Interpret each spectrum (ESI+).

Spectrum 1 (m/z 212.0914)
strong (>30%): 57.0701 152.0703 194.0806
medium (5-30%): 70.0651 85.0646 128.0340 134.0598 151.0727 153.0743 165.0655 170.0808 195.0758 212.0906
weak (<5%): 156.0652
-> Composition C10H14NO4+; not identified further. Confidence 0.99. Retention 30 s.
Peak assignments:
57.0701: C4H9+
70.0651: C4H8N+
85.0646: C5H9O+
128.0340: C5H6NO3+ (loss of C5H8O)
134.0598: C8H8NO+ (loss of C2H6O3)
152.0703: C8H10NO2+ (loss of C2H4O2)
170.0808: C8H12NO3+ (loss of C2H2O)
194.0806: C10H12NO3+ (loss of H2O)
212.0906: C10H14NO4+ precursor

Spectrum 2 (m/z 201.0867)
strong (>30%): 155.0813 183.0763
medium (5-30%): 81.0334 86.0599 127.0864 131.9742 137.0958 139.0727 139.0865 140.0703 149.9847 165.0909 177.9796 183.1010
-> Likely formula C8H12N2O4 ([M+H]+, ion C8H13N2O4+). Confidence 0.76. Retention 33 s.
Peak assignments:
81.0334: C5H5O+
86.0599: C4H8NO+
127.0864: C6H11N2O+ (loss of C2H2O3)
139.0865: C7H11N2O+ (loss of CH2O3)
140.0703: C7H10NO2+ (loss of CH3NO2)
155.0813: C7H11N2O2+ (loss of CH2O2)
183.0763: C8H11N2O3+ (loss of H2O)

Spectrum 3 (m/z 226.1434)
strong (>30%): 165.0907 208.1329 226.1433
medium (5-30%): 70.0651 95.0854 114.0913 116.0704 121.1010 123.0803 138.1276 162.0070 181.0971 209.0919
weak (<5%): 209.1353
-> Likely formula C12H19NO3 ([M+H]+, ion C12H20NO3+). Confidence 0.89. Retention 34 s.
Peak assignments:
70.0651: C4H8N+
95.0854: C7H11+
114.0913: C6H12NO+
116.0704: C5H10NO2+
121.1010: C9H13+
123.0803: C8H11O+
138.1276: C9H16N+ (loss of C3H4O3)
165.0907: C10H13O2+ (loss of C2H7NO)
208.1329: C12H18NO2+ (loss of H2O)
226.1433: C12H20NO3+ precursor

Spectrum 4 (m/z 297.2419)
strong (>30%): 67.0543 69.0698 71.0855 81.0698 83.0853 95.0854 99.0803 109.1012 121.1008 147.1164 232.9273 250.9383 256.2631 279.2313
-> Composition C18H33O3+; not identified further. Confidence 1.00. Retention 34 s.
Peak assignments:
67.0543: C5H7+
69.0698: C5H9+
71.0855: C5H11+
81.0698: C6H9+
83.0853: C6H11+
95.0854: C7H11+
99.0803: C6H11O+
109.1012: C8H13+
121.1008: C9H13+
147.1164: C11H15+
279.2313: C18H31O2+ (loss of H2O)

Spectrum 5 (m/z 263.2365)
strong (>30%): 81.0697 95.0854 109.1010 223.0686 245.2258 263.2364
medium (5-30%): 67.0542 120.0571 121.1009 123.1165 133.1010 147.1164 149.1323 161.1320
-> Composition C18H31O+; not identified further. Confidence 1.00. Retention 37 s.
Peak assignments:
67.0542: C5H7+
81.0697: C6H9+
95.0854: C7H11+
109.1010: C8H13+
121.1009: C9H13+
123.1165: C9H15+
133.1010: C10H13+
147.1164: C11H15+
149.1323: C11H17+
161.1320: C12H17+
245.2258: C18H29+ (loss of H2O)
263.2364: C18H31O+ precursor

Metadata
Species: Alternaria
MS platform: Q Exactive
Sample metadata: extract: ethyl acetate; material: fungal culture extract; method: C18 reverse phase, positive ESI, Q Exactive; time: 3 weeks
Study: Chemical and Genetic Fungal Diversity
MassIVE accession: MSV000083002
